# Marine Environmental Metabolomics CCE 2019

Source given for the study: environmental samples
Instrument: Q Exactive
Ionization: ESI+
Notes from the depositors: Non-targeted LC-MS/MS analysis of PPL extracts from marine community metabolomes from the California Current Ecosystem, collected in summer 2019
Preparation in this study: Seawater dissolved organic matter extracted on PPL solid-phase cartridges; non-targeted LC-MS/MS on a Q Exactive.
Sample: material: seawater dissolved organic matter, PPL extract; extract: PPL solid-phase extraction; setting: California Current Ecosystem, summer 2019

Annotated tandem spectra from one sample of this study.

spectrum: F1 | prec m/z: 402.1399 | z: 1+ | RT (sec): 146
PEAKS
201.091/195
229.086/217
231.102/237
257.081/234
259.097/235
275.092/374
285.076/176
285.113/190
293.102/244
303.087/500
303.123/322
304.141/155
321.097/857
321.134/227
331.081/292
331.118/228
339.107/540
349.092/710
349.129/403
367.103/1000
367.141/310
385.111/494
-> Fragments: 367.103 C17H19O9+, 331.081 C17H15O7+, 321.097 C16H17O7+, 303.087 C16H15O6+, 275.092 C15H15O5+, 231.102 C14H15O3+. Ion C17H24NO10+, likely [M+NH4]+ of C17H20O10; structure open.

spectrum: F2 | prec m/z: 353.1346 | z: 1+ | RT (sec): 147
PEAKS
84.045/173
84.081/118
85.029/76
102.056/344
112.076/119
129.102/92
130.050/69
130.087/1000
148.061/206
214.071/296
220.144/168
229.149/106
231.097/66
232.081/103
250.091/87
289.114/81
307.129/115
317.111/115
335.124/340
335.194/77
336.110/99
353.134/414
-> Main product ions: 130.087 C6H12NO2+, 102.056 C4H8NO2+. Ion formula probably C16H21N2O7+.

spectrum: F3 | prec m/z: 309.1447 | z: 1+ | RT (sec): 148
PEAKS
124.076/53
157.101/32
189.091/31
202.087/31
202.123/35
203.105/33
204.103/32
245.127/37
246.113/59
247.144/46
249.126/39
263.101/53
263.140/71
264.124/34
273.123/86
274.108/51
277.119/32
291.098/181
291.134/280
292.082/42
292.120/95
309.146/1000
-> Assigned ions: 292.120 C15H18NO5+, 291.134 C15H19N2O4+, 273.123 C15H17N2O3+, 263.140 C14H19N2O3+. The ion is C15H21N2O5+.

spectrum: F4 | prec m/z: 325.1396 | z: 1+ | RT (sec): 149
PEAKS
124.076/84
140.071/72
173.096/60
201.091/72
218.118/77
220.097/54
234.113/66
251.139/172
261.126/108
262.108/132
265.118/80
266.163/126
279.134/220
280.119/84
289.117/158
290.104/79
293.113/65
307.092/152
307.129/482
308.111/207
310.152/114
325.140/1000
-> Assigned ions: 307.129 C15H19N2O5+, 279.134 C14H19N2O4+, 251.139 C13H19N2O3+. The ion is C15H21N2O6+.

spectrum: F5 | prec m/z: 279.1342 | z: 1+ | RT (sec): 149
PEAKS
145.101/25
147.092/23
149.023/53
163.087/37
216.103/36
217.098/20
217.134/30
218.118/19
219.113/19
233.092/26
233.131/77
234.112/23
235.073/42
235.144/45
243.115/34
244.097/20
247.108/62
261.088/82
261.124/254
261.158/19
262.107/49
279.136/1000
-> Fragments: 261.124 C14H17N2O3+, 247.108 C13H15N2O3+. The ion is C14H19N2O4+.

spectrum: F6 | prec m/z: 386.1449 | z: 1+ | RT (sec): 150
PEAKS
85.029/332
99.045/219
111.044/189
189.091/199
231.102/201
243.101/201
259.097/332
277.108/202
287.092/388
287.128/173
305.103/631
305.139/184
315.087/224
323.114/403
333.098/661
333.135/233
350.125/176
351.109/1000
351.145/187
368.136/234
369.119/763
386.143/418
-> Fragment formulas: 369.119 C17H21O9+, 351.109 C17H19O8+, 333.098 C17H17O7+. The ion is C17H24NO9+.

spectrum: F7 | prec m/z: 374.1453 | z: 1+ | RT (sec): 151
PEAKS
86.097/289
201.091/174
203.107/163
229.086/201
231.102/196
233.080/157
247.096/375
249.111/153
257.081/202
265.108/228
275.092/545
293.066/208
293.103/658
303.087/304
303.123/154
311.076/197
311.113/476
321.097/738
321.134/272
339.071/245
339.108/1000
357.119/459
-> The ion is C16H24NO9+.

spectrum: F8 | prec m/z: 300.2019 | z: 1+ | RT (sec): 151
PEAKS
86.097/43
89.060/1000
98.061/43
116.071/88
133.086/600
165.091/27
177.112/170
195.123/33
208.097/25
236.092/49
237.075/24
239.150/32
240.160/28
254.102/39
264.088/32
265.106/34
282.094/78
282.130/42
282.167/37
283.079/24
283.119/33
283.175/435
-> [M+NH4]+ of C12H26O7: Hexaethylene glycol, OCCOCCOCCOCCOCCOCCO. Class: Organooxygen compounds.
Candidates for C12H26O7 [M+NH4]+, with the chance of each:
93% Hexaethylene glycol, OCCOCCOCCOCCOCCOCCO
7% something else

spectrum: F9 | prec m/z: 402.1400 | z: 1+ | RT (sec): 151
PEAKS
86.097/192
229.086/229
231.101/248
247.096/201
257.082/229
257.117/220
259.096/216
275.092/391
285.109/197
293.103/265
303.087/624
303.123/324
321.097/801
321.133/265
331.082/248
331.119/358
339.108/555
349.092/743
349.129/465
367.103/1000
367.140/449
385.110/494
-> Ion C17H24NO10+, likely [M+NH4]+ of C17H20O10; structure open.

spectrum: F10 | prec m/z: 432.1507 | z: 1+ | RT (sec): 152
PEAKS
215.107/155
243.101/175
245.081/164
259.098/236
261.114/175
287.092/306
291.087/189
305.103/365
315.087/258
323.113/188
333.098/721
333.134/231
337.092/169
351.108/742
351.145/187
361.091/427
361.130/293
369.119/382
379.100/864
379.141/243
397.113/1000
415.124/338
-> Ion C18H26NO11+, likely [M+NH4]+ of C18H22O11; structure open.

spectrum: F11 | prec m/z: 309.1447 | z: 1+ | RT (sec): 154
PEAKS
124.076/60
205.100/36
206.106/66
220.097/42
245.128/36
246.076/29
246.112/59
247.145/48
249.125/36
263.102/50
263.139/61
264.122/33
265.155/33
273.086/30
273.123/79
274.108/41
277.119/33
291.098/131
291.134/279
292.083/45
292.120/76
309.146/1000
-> The ion is C15H21N2O5+.

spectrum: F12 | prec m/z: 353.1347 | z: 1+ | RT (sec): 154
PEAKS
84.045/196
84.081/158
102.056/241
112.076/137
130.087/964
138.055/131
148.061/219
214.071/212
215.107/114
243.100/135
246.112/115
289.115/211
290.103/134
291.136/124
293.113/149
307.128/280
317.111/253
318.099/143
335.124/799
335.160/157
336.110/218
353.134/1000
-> Assigned ions: 335.124 C16H19N2O6+, 130.087 C6H12NO2+, 102.056 C4H8NO2+. Ion C16H21N2O7+, likely [M+H]+ of C16H20N2O7; structure open.

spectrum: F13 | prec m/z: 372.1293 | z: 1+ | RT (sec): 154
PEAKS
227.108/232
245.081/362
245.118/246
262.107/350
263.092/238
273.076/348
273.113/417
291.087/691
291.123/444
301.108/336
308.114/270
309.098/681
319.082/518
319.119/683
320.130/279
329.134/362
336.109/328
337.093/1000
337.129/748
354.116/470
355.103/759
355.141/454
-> The ion is C16H22NO9+.

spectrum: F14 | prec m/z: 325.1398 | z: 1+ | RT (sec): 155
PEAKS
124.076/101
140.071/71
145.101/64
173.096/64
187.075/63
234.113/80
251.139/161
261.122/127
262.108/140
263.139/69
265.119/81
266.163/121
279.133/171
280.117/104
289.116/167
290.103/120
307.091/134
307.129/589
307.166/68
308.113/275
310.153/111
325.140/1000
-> The ion is C15H21N2O6+.

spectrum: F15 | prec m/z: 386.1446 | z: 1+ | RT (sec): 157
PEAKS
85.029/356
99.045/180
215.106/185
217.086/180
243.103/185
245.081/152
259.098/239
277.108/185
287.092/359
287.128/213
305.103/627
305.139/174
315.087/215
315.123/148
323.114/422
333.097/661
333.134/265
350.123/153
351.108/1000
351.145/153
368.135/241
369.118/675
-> The ion is C17H24NO9+.

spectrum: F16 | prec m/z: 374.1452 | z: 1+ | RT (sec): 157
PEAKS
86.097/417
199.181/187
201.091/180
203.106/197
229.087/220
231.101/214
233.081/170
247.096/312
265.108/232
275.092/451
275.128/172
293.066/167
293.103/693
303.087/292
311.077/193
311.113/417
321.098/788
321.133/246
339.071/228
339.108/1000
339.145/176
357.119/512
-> The ion is C16H24NO9+.

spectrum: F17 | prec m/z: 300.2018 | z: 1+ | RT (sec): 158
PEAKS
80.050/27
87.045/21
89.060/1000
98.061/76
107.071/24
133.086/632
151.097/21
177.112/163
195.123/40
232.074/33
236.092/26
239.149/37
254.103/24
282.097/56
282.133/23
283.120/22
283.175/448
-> [M+NH4]+ of C12H26O7: Hexaethylene glycol, OCCOCCOCCOCCOCCOCCO.
Candidates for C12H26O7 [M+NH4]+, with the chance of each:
94% Hexaethylene glycol, OCCOCCOCCOCCOCCOCCO
6% something else

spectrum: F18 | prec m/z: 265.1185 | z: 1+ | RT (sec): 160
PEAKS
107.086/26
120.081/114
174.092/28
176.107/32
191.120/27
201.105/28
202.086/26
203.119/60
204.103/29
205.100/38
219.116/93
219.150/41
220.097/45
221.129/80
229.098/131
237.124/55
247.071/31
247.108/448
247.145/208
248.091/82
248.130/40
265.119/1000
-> Main product ions: 247.108 C13H15N2O3+, 229.098 C13H13N2O2+. The ion is C13H17N2O4+.

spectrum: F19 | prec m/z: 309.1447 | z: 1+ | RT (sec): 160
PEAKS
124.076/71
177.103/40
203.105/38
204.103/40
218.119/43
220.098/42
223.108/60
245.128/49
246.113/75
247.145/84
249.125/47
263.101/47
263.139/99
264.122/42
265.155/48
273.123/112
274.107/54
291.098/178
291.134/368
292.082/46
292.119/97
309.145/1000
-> The ion is C15H21N2O5+.

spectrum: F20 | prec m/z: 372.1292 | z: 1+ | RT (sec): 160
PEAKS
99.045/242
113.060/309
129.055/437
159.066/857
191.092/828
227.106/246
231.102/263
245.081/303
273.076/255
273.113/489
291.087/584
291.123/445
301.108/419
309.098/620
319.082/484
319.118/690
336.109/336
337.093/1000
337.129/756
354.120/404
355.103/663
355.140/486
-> The ion is C16H22NO9+.
